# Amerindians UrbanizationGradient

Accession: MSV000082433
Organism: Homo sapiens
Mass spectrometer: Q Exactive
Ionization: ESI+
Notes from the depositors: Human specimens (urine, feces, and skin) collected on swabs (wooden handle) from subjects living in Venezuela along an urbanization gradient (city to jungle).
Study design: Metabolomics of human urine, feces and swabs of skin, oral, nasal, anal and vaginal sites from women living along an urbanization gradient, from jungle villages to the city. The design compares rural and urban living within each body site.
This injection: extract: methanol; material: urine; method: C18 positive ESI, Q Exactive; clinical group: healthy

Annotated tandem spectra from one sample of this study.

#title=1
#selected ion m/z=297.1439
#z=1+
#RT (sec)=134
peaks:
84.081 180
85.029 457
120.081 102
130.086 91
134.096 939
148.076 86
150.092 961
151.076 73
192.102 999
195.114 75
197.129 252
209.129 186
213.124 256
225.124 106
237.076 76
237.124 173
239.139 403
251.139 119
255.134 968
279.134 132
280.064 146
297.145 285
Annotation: C14H21N2O5+; most likely C14H20N2O5 as [M+H]+. No structure assigned. Class: Carboxylic acids and derivatives. Estimated probability 0.89.
Annotated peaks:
  84.081: C5H10N+
  85.029: C4H5O2+
  120.081: C8H10N+
  130.086: C6H12NO2+
  134.096: C9H12N+
  148.076: C9H10NO+
  150.092: C9H12NO+
  151.076: C9H11O2+
  192.102: C11H14NO2+
  195.114: C10H15N2O2+
  197.129: C10H17N2O2+
  209.129: C11H17N2O2+ (loss of C3H4O3)
  213.124: C10H17N2O3+ (loss of C4H4O2)
  225.124: C11H17N2O3+ (loss of C3H4O2)
  237.076: C12H13O5+ (loss of C2H8N2)
  237.124: C12H17N2O3+ (loss of C2H4O2)
  239.139: C12H19N2O3+ (loss of C2H2O2)
  251.139: C13H19N2O3+ (loss of CH2O2)
  255.134: C12H19N2O4+ (loss of C2H2O)
  279.134: C14H19N2O4+ (loss of H2O)
  297.145: C14H21N2O5+ (precursor)

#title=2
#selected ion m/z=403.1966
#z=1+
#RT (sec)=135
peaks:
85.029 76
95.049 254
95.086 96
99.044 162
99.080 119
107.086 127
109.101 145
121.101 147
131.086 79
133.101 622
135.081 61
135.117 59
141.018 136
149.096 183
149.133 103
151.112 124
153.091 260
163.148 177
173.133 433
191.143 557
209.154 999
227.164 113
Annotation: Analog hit: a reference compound | CC(=O)CCC1=C(C)C(OC2OC(CO)C(O)C(O)C2O)C(O)CC1(C)C | [M+H]+ | delta +13.9793 | +O -H2. Likely C19H30O9, observed as [M+H]+. Reads as CH2 oxidized to a carbonyl. The scaffold is a hypothesis.
Annotated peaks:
  85.029: C4H5O2+
  95.049: C6H7O+
  95.086: C7H11+
  99.080: C6H11O+
  107.086: C8H11+
  109.101: C8H13+
  121.101: C9H13+
  131.086: C10H11+
  133.101: C10H13+
  135.081: C9H11O+
  135.117: C10H15+
  141.018: C6H5O4+
  149.096: C10H13O+
  149.133: C11H17+
  151.112: C10H15O+
  153.091: C9H13O2+
  163.148: C12H19+
  173.133: C13H17+
  191.143: C13H19O+
  209.154: C13H21O2+
  227.164: C13H23O3+

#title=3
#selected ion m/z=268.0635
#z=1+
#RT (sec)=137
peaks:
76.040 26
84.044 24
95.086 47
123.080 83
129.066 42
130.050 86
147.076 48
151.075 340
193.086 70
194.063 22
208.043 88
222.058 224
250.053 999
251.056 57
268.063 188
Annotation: C12H14NO4S+; most likely C12H13NO4S as [M+H]+. No structure assigned. Estimated probability 0.88.
Annotated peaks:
  95.086: C7H11+
  123.080: C8H11O+
  130.050: C5H8NO3+
  151.075: C9H11O2+
  193.086: C11H13O3+ (loss of CHNOS)
  208.043: C10H10NO2S+ (loss of C2H4O2)
  222.058: C11H12NO2S+ (loss of CH2O2)
  250.053: C12H12NO3S+ (loss of H2O)
  268.063: C12H14NO4S+ (precursor)

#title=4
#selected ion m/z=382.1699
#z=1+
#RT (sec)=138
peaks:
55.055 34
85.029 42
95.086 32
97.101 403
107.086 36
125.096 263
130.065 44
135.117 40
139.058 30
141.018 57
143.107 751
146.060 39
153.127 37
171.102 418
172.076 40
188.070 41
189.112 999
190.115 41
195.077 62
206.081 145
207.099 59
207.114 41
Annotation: C15H28NO10+; most likely C15H24O10 as [M+NH4]+. No structure assigned. Estimated probability 0.96.
Annotated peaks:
  85.029: C4H5O2+
  97.101: C7H13+
  125.096: C8H13O+
  141.018: C6H5O4+
  143.107: C8H15O2+
  171.102: C9H15O3+
  188.070: C11H10NO2+
  189.112: C9H17O4+
  206.081: C11H12NO3+

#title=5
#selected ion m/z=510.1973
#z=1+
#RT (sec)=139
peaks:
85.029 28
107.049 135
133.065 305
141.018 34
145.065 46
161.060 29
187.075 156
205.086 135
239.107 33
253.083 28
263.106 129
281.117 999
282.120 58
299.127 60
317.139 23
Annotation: C24H32NO11+; most likely C24H28O11 as [M+NH4]+. No structure assigned. Class: Lignan glycosides. Estimated probability 0.98.
Annotated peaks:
  107.049: C7H7O+
  133.065: C9H9O+
  145.065: C10H9O+
  187.075: C12H11O2+
  205.086: C12H13O3+
  263.106: C18H15O2+
  281.117: C18H17O3+
  299.127: C18H19O4+

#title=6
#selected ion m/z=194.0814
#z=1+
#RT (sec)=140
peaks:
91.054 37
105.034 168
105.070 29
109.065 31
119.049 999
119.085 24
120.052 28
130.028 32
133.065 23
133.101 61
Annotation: The ion is C10H12NO3+. Estimated probability 1.00.
Annotated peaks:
  105.034: C7H5O+ (loss of C3H7NO2)
  119.049: C8H7O+ (loss of C2H5NO2)

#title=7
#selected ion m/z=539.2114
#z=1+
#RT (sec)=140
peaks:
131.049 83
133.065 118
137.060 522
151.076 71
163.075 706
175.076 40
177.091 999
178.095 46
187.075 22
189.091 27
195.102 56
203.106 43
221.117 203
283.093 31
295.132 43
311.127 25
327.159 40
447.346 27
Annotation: C26H35O12+; most likely C26H34O12 as [M+H]+. No structure assigned. Estimated probability 0.99.
Annotated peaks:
  131.049: C9H7O+
  133.065: C9H9O+
  137.060: C8H9O2+
  151.076: C9H11O2+
  163.075: C10H11O2+
  175.076: C11H11O2+
  177.091: C11H13O2+
  195.102: C11H15O3+
  203.106: C13H15O2+
  221.117: C13H17O3+
  295.132: C19H19O3+

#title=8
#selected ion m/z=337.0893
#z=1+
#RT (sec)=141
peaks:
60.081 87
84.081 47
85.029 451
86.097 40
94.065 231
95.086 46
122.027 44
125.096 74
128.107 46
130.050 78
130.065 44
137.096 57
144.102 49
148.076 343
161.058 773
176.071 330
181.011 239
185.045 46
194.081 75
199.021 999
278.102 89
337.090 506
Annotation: C14H18NaO8+; most likely C14H18O8 as [M+Na]+. No structure assigned. Class: Organooxygen compounds. Estimated probability 0.99.
Annotated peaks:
  85.029: C4H5O2+
  95.086: C7H11+
  125.096: C8H13O+
  137.096: C9H13O+
  161.058: C8H10NaO2+
  181.011: C6H6NaO5+
  185.045: C8H9O5+
  199.021: C6H8NaO6+
  337.090: C14H18NaO8+ (precursor)

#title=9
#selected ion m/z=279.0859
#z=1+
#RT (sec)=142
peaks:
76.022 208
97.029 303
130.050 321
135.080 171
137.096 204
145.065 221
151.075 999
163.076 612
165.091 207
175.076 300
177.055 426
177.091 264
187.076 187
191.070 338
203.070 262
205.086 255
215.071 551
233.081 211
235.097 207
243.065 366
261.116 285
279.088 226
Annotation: Ion C14H15O6+; neutral C14H14O6, RDBE 8; structure open.
Annotated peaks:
  97.029: C5H5O2+
  135.080: C9H11O+
  145.065: C10H9O+
  151.075: C9H11O2+
  163.076: C10H11O2+
  165.091: C10H13O2+
  175.076: C11H11O2+
  177.055: C10H9O3+
  177.091: C11H13O2+
  187.076: C12H11O2+ (loss of C2H4O4)
  191.070: C11H11O3+ (loss of C3H4O3)
  203.070: C12H11O3+ (loss of C2H4O3)
  205.086: C12H13O3+ (loss of C2H2O3)
  215.071: C13H11O3+ (loss of CH2O2 + H2O)
  233.081: C13H13O4+ (loss of CH2O2)
  235.097: C13H15O4+ (loss of CO2)
  243.065: C14H11O4+ (loss of 2 H2O)
  279.088: C14H15O6+ (precursor)

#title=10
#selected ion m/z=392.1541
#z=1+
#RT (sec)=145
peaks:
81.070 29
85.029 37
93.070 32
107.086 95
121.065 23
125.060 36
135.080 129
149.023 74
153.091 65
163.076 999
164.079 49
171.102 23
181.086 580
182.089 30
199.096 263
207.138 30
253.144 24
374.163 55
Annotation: C16H26NO10+; most likely C16H22O10 as [M+NH4]+. No structure assigned. Estimated probability 0.98.
Annotated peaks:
  107.086: C8H11+
  135.080: C9H11O+
  149.023: C8H5O3+
  153.091: C9H13O2+
  163.076: C10H11O2+
  181.086: C10H13O3+
  199.096: C10H15O4+
Ranked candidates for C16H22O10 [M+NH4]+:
  CC(=CC1C(C(=O)OC2OC(C(=O)O)C(O)C(O)C2O)C1(C)C)C(=O)O 13%
  other 87%

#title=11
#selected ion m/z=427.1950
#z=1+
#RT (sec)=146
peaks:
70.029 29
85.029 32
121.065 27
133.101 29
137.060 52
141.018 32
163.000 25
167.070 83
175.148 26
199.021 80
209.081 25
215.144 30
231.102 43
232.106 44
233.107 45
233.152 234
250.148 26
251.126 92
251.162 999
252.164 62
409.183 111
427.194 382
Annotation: C19H32NaO9+; most likely C19H32O9 as [M+Na]+. No structure assigned. Estimated probability 0.92.
Annotated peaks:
  137.060: C8H9O2+
  167.070: C9H11O3+
  199.021: C6H8NaO6+
  231.102: C14H15O3+
  233.152: C13H22NaO2+
  251.126: C12H20NaO4+
  251.162: C13H24NaO3+
  409.183: C19H30NaO8+ (loss of H2O)
  427.194: C19H32NaO9+ (precursor)

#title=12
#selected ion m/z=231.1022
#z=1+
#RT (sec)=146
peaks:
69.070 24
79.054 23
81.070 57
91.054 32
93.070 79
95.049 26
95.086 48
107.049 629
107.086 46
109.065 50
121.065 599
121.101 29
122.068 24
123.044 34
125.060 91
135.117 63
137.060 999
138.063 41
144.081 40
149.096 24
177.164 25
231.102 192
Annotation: C14H14O3, [M+H]+: Dihydroresveratrol or an isomer (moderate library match). Oc1ccc(CCc2cc(O)cc(O)c2)cc1. Belongs to Phenylpropanoids and polyketides / Stilbenes.
Annotated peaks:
  79.054: C6H7+
  81.070: C6H9+
  91.054: C7H7+
  93.070: C7H9+
  107.049: C7H7O+
  109.065: C7H9O+
  121.065: C8H9O+
  123.044: C7H7O2+
  125.060: C7H9O2+
  137.060: C8H9O2+ (loss of C6H6O)
  231.102: C14H15O3+ (precursor)

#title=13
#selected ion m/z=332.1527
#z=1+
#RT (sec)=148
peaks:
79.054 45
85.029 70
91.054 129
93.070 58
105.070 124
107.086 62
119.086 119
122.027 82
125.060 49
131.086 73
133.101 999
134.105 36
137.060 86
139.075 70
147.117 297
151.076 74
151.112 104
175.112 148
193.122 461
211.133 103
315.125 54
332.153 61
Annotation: The ion is C15H26NO5S+. Estimated probability 0.99.
Annotated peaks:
  79.054: C6H7+
  85.029: C4H5O2+
  91.054: C7H7+
  93.070: C7H9+
  105.070: C8H9+
  107.086: C8H11+
  119.086: C9H11+
  122.027: C3H8NO2S+
  125.060: C7H9O2+
  131.086: C10H11+
  133.101: C10H13+
  137.060: C8H9O2+
  139.075: C8H11O2+
  147.117: C11H15+
  151.076: C9H11O2+
  151.112: C10H15O+
  175.112: C12H15O+
  193.122: C12H17O2+
  211.133: C12H19O3+
  315.125: C15H23O5S+ (loss of NH3)
  332.153: C15H26NO5S+ (precursor)

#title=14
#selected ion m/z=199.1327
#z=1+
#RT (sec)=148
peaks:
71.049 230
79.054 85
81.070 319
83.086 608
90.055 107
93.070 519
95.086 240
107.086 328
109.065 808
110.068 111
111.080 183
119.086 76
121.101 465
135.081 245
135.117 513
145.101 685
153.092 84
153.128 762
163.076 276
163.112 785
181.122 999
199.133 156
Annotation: The ion is C11H19O3+. Estimated probability 1.00.
Annotated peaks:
  71.049: C4H7O+
  79.054: C6H7+
  81.070: C6H9+
  83.086: C6H11+
  93.070: C7H9+
  95.086: C7H11+
  107.086: C8H11+ (loss of C3H8O3)
  109.065: C7H9O+ (loss of C4H10O2)
  111.080: C7H11O+ (loss of C4H8O2)
  119.086: C9H11+ (loss of C2H8O3)
  121.101: C9H13+ (loss of C2H6O3)
  135.081: C9H11O+ (loss of C2H8O2)
  135.117: C10H15+ (loss of CH2O2 + H2O)
  145.101: C11H13+ (loss of 3 H2O)
  153.092: C9H13O2+ (loss of C2H6O)
  153.128: C10H17O+ (loss of CH2O2)
  163.112: C11H15O+ (loss of 2 H2O)
  181.122: C11H17O2+ (loss of H2O)
  199.133: C11H19O3+ (precursor)

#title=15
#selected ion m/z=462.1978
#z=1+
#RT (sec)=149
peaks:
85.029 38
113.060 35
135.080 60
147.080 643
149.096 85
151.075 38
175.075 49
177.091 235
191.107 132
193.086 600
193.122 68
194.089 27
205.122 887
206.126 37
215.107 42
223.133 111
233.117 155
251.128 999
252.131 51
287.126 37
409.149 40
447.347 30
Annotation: C20H32NO11+; most likely C20H28O11 as [M+NH4]+. No structure assigned. Estimated probability 0.97.
Annotated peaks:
  135.080: C9H11O+
  147.080: C10H11O+
  149.096: C10H13O+
  175.075: C11H11O2+
  177.091: C11H13O2+
  191.107: C12H15O2+
  193.086: C11H13O3+
  193.122: C12H17O2+
  205.122: C13H17O2+
  215.107: C14H15O2+
  223.133: C13H19O3+
  233.117: C14H17O3+
  251.128: C14H19O4+
  409.149: C20H25O9+ (loss of 2 H2O + NH3)

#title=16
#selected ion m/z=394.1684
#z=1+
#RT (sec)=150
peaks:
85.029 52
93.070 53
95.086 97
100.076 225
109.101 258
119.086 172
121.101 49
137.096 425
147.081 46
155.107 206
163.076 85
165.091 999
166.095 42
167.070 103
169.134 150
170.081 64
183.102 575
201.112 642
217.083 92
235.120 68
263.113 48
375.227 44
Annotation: The ion is C16H28NO10+. Estimated probability 0.99.
Annotated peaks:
  85.029: C4H5O2+
  93.070: C7H9+
  95.086: C7H11+
  109.101: C8H13+
  119.086: C9H11+
  121.101: C9H13+
  137.096: C9H13O+
  147.081: C10H11O+
  155.107: C9H15O2+
  163.076: C10H11O2+
  165.091: C10H13O2+
  167.070: C9H11O3+
  170.081: C8H12NO3+
  183.102: C10H15O3+
  201.112: C10H17O4+
  263.113: C11H19O7+

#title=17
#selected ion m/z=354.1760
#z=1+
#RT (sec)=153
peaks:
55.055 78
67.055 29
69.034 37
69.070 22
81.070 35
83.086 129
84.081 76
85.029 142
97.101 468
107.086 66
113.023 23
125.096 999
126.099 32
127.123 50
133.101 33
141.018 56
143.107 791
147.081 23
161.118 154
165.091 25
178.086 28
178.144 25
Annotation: C14H28NO9+; most likely C14H24O9 as [M+NH4]+. No structure assigned. Estimated probability 0.99.
Annotated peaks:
  55.055: C4H7+
  83.086: C6H11+
  85.029: C4H5O2+
  97.101: C7H13+
  107.086: C8H11+
  125.096: C8H13O+
  141.018: C6H5O4+
  143.107: C8H15O2+
  161.118: C8H17O3+

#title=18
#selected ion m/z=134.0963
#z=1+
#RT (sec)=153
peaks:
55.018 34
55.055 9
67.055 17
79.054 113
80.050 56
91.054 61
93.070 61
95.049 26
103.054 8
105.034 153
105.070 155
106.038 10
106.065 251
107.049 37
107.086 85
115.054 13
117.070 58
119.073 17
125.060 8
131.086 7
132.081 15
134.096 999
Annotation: The ion is C9H12N+. May be an in-source fragment. Estimated probability 1.00.
Annotated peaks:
  67.055: C5H7+ (loss of C4H5N)
  79.054: C6H7+ (loss of C3H5N)
  80.050: C5H6N+ (loss of C4H6)
  91.054: C7H7+ (loss of C2H5N)
  93.070: C7H9+ (loss of C2H3N)
  105.070: C8H9+ (loss of CH3N)
  106.065: C7H8N+ (loss of C2H4)
  107.086: C8H11+ (loss of HCN)
  117.070: C9H9+ (loss of NH3)
  134.096: C9H12N+ (precursor)

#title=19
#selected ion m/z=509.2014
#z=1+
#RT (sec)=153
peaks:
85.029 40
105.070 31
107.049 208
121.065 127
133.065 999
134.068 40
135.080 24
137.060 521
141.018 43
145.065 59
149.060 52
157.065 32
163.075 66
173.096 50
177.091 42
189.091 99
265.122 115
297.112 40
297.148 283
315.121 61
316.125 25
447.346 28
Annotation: C25H33O11+; most likely C25H32O11 as [M+H]+. No structure assigned. Estimated probability 0.96.
Annotated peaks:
  85.029: C4H5O2+
  107.049: C7H7O+
  121.065: C8H9O+
  133.065: C9H9O+
  137.060: C8H9O2+
  141.018: C6H5O4+
  145.065: C10H9O+
  149.060: C9H9O2+
  163.075: C10H11O2+
  173.096: C12H13O+
  177.091: C11H13O2+
  189.091: C12H13O2+
  265.122: C18H17O2+
  297.112: C18H17O4+
  297.148: C19H21O3+
  315.121: C18H19O5+

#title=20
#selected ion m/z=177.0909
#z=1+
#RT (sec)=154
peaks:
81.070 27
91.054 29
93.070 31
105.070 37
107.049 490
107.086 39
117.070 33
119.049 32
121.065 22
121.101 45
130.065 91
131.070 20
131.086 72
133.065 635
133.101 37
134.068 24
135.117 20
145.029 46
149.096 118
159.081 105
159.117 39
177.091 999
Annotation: The ion is C11H13O2+. Estimated probability 1.00.
Annotated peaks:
  81.070: C6H9+ (loss of C5H4O2)
  91.054: C7H7+ (loss of C4H6O2)
  93.070: C7H9+ (loss of C4H4O2)
  105.070: C8H9+ (loss of C3H4O2)
  107.049: C7H7O+ (loss of C4H6O)
  107.086: C8H11+ (loss of C3H2O2)
  117.070: C9H9+ (loss of C2H4O2)
  119.049: C8H7O+ (loss of C3H6O)
  121.101: C9H13+ (loss of C2O2)
  131.086: C10H11+ (loss of CH2O2)
  133.065: C9H9O+ (loss of C2H4O)
  133.101: C10H13+ (loss of CO2)
  149.096: C10H13O+ (loss of CO)
  159.081: C11H11O+ (loss of H2O)
  177.091: C11H13O2+ (precursor)
Ranked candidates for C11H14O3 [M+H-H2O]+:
  5-(4-hydroxyphenyl) valeric acid, O=C(O)CCCCc1ccc(O)cc1 13%
  5-(3-hydroxyphenyl)pentanoic Acid, O=C(O)CCCCc1cccc(O)c1 12%
  other 75%
